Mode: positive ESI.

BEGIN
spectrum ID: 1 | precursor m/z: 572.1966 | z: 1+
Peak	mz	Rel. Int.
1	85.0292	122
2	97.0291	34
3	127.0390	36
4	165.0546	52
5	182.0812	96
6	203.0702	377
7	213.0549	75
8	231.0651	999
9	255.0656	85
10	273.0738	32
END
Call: Fragments: 231.0651 C13H11O4+, 203.0702 C12H11O3+, 85.0292 C4H5O2+. Ion C25H34NO14+, likely [M+NH4]+ of C25H30O14; structure open. Estimated probability 0.91. RT = 2.0 min

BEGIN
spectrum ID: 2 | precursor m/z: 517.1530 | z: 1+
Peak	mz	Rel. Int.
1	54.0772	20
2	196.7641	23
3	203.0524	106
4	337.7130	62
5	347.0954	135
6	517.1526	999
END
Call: Main product ions: 347.0954 C12H20NaO10+, 203.0524 C6H12NaO6+. The ion is C20H30NaO14+. Estimated probability 0.96. RT = 2.0 min

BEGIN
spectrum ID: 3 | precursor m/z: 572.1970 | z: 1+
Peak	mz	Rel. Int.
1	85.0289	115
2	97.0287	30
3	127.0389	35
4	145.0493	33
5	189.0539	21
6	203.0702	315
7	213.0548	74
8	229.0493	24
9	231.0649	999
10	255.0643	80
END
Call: Assigned ions: 255.0643 C15H11O4+, 231.0649 C13H11O4+, 203.0702 C12H11O3+, 85.0289 C4H5O2+. Ion C25H34NO14+, likely [M+NH4]+ of C25H30O14; structure open. Estimated probability 0.91. RT = 3.3 min

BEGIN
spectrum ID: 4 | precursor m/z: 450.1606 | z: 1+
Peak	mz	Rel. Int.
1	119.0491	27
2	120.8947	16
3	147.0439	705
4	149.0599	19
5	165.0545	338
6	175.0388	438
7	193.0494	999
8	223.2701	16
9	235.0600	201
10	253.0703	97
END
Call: Peaks explained: 193.0494 C10H9O4+, 147.0439 C9H7O2+. [M+NH4]+, C18H24O12, CC(=O)OCC1=CC(O)C2C(C(=O)O)=COC(OC3OC(CO)C(O)C(O)C3O)C12, Asperulosidic acid [level 2] A positional isomer or stereoisomer could give the same spectrum. RT = 3.4 min

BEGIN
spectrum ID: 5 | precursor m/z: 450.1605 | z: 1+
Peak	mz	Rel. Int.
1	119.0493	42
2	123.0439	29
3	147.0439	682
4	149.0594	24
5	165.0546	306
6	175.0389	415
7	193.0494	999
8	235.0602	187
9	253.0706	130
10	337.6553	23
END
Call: Assigned ions: 193.0494 C10H9O4+, 175.0389 C10H7O3+, 165.0546 C9H9O3+, 147.0439 C9H7O2+. Putatively Asperulosidic acid (C18H24O12, [M+NH4]+): C1(O)C(OC2OC=C(C(=O)O)C3C(O)C=C(COC(C)=O)C23)OC(CO)C(O)C1O Regioisomers cannot be ruled out by MS2. RT = 3.4 min

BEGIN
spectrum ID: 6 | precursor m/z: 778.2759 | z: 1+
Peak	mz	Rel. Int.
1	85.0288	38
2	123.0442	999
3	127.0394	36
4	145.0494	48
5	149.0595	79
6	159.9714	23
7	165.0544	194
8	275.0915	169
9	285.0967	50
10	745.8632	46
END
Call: Peaks explained: 165.0544 C9H9O3+, 123.0442 C7H7O2+. Ion C33H48NO20+, likely [M+NH4]+ of C33H44O20; structure open. Estimated probability 0.97. RT = 3.8 min

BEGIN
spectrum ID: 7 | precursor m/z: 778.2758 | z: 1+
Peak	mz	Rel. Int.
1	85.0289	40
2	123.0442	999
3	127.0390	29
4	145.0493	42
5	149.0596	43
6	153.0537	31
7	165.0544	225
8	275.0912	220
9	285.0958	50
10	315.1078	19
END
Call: Assigned ions: 165.0544 C9H9O3+, 123.0442 C7H7O2+. Ion C33H48NO20+, likely [M+NH4]+ of C33H44O20; structure open. Estimated probability 0.97. RT = 3.8 min

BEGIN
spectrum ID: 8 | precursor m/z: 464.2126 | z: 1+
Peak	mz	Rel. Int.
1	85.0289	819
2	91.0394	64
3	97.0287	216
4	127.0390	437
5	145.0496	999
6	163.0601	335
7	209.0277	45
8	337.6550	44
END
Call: Peaks explained: 163.0601 C6H11O5+, 145.0496 C6H9O4+, 127.0390 C6H7O3+, 85.0289 C4H5O2+. Ion C20H34NO11+, likely [M+NH4]+ of C20H30O11; structure open. Likely class: Organooxygen compounds. Estimated probability 0.99. RT = 3.9 min.
Ranked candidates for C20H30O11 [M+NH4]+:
- OCC1OC(OCC2OC(OCCc3ccccc3)C(O)C(O)C2O)C(O)C(O)C1O: 0.13
- Phenethyl sophoroside, OCC1OC(OC2C(OCCc3ccccc3)OC(CO)C(O)C2O)C(O)C(O)C1O: 0.07
- none of these: 0.80

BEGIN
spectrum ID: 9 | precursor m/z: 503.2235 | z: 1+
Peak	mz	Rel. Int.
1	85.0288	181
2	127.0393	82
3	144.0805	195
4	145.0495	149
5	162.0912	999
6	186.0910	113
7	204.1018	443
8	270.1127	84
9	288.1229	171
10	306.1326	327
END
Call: Ion C22H35N2O11+, likely [M+NH4]+ of C22H31NO11; structure open. Estimated probability 0.99. RT = 4.1 min

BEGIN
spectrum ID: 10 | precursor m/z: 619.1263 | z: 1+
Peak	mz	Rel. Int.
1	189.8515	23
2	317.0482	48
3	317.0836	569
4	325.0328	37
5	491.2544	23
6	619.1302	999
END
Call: Peaks explained: 317.0836 C11H18NaO9+, 317.0482 C10H14NaO10+. The ion is C26H28NaO16+. Estimated probability 0.97. RT = 4.3 min.
Ranked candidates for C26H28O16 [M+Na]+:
- O=c1c(O)c(-c2ccc(O)c(O)c2)oc2cc(OC3OC(CO)C(O)C(OC4OCC(O)C(O)C4O)C3O)cc(O)c12: 0.14
- Quercetin 3-sambubioside, O=c1c(OC2OC(CO)C(O)C(O)C2OC2OCC(O)C(O)C2O)c(-c2ccc(O)c(O)c2)oc2cc(O)cc(O)c12: 0.10
- O=c1c(OC2OC(COC3OCC(O)(CO)C3O)C(O)C(O)C2O)c(-c2ccc(O)c(O)c2)oc2cc(O)cc(O)c12: 0.09
- O=c1c(O)c(-c2ccc(O)c(O)c2)oc2cc(OC3OC(COC4OCC(O)C(O)C4O)C(O)C(O)C3O)cc(O)c12: 0.07
- O=c1c(OC2OC(CO)C(O)C(O)C2OC2OCC(O)(CO)C2O)c(-c2ccc(O)c(O)c2)oc2cc(O)cc(O)c12: 0.06
- none of these: 0.54

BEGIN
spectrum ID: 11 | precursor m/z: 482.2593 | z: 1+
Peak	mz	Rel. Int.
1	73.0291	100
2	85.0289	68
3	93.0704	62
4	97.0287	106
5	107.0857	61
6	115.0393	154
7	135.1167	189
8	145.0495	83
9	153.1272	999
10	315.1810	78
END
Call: Assigned ions: 153.1272 C10H17O+, 135.1167 C10H15+. Ion C21H40NO11+, likely [M+NH4]+ of C21H36O11; structure open. Estimated probability 0.95. RT = 4.3 min.
Ranked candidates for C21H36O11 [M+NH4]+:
- C=CC1(C)CCC(C(C)(C)OC2OC(COC3OCC(O)(CO)C3O)C(O)C(O)C2O)O1: 0.13
- CC1(C)C2CCC(O)(COC3OC(COC4OCC(O)(CO)C4O)C(O)C(O)C3O)C1C2: 0.04
- CC1(C)OC2(C)CCC1CC2OC1OC(COC2OCC(O)(CO)C2O)C(O)C(O)C1O: 0.04
- Linalool oxide D 3-[apiosyl-(1->6)-glucoside], C=CC1(C)CCC(OC2OC(COC3OCC(O)(CO)C3O)C(O)C(O)C2O)C(C)(C)O1: 0.04
- none of these: 0.75

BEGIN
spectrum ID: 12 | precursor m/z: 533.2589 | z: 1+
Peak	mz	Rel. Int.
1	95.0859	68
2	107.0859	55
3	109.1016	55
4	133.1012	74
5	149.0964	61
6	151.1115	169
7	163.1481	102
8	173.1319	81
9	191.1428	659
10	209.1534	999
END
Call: Fragments: 209.1534 C13H21O2+, 191.1428 C13H19O+, 163.1481 C12H19+, 151.1115 C10H15O+. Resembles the [M+H]+ spectrum of Eriojaposide A (CC1=CC(=O)CC(C)(C)C1C=CC(C)OC1OC(COC2OCC(O)C(O)C2O)C(O)C(O)C1O, m/z 503.2487); the precursor differs by +CH2O. Ion C25H41O12+, neutral C25H40O12. Treat the relationship as a lead only. RT = 4.3 min

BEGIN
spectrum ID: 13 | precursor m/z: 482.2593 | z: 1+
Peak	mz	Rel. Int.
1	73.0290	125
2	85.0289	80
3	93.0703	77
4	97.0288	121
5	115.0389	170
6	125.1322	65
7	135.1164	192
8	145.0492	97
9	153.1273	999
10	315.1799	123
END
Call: Main product ions: 153.1273 C10H17O+, 135.1164 C10H15+, 115.0389 C5H7O3+. Ion C21H40NO11+, likely [M+NH4]+ of C21H36O11; structure open. Estimated probability 0.94. RT = 4.4 min

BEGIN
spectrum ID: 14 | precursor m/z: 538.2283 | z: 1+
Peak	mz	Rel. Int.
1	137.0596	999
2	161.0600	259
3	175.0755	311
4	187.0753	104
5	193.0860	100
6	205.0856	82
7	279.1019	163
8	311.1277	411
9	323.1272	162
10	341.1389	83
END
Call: Assigned ions: 311.1277 C19H19O4+, 279.1019 C18H15O3+, 187.0753 C12H11O2+, 175.0755 C11H11O2+, 161.0600 C10H9O2+, 137.0596 C8H9O2+. C26H32O11, [M+NH4]+: Dehydrodiconiferyl alcohol 4-O-beta-D-glucopyranoside or an isomer (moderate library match). COc1cc(C2Oc3c(OC)cc(C=CCO)cc3C2CO)ccc1OC1OC(CO)C(O)C(O)C1O. RT = 4.4 min

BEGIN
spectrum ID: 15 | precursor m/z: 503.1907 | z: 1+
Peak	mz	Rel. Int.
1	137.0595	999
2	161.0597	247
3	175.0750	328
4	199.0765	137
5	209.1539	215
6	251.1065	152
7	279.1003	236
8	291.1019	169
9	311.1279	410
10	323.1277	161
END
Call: Assigned ions: 311.1279 C19H19O4+, 291.1019 C19H15O3+, 209.1539 C13H21O2+, 175.0750 C11H11O2+, 161.0597 C10H9O2+, 137.0595 C8H9O2+. The ion is C26H31O10+. Estimated probability 1.00. RT = 4.4 min

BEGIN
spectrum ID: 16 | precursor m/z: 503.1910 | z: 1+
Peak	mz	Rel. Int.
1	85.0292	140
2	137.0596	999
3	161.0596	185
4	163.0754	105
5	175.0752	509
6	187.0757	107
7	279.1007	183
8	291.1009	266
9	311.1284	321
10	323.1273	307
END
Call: Main product ions: 311.1284 C19H19O4+, 175.0752 C11H11O2+, 137.0596 C8H9O2+. The ion is C26H31O10+. Estimated probability 1.00. RT = 4.7 min

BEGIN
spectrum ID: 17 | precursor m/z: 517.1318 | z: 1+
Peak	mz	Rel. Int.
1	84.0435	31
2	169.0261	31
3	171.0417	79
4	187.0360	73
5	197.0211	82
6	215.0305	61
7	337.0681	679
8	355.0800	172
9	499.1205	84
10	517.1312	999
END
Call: Assigned ions: 499.1205 C23H24NaO11+, 337.0681 C17H14NaO6+. Ion C23H26NaO12+, likely [M+Na]+ of C23H26O12; structure open. Likely class: Prenol lipids. Estimated probability 0.98. RT = 4.8 min.
Ranked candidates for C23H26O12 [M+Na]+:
- O=C(O)C1=COC(OC2OC(CO)C(O)C(O)C2O)C2C(COC(=O)c3ccccc3)=CCC12O: 0.44
- none of these: 0.56

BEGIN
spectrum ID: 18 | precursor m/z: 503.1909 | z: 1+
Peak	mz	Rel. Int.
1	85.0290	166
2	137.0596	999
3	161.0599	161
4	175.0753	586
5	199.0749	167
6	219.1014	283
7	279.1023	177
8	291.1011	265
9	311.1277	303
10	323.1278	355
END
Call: Main product ions: 175.0753 C11H11O2+, 137.0596 C8H9O2+. The ion is C26H31O10+. Estimated probability 1.00. RT = 4.8 min

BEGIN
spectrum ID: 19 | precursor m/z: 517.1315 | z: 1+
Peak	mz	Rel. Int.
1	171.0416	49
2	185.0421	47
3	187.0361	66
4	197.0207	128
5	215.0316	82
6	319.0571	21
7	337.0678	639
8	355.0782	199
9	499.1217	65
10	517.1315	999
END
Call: Assigned ions: 355.0782 C17H16NaO7+, 337.0678 C17H14NaO6+, 197.0207 C10H6NaO3+. Ion C23H26NaO12+, likely [M+Na]+ of C23H26O12; structure open. Estimated probability 0.99. RT = 4.8 min.
Ranked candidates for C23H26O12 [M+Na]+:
- O=C(O)C1=COC(OC2OC(CO)C(O)C(O)C2O)C2C(COC(=O)c3ccccc3)=CCC12O: 0.44
- none of these: 0.56

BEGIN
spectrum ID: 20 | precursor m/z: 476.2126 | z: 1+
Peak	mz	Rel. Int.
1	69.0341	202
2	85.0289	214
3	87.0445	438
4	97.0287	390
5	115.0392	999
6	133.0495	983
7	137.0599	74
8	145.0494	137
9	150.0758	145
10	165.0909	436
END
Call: Assigned ions: 165.0909 C10H13O2+, 133.0495 C5H9O4+, 115.0392 C5H7O3+, 87.0445 C4H7O2+. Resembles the [M+NH4]+ spectrum of a known compound (CC(C)=CCc1cc(OC2OC(COC3OCC(O)(CO)C3O)C(O)C(O)C2O)ccc1O, m/z 490.2283); the precursor differs by -CH2. Likely C21H30O11, observed as [M+NH4]+. Probably one CH2 fewer (demethylated form or lower homolog); the site is not known. The scaffold is a hypothesis. RT = 4.8 min

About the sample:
Sample origin: Squamellaria kajewskii
Acquired on: Orbitrap Fusion
Sample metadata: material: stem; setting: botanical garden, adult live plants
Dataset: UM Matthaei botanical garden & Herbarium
Tags: Plant peptides
Repository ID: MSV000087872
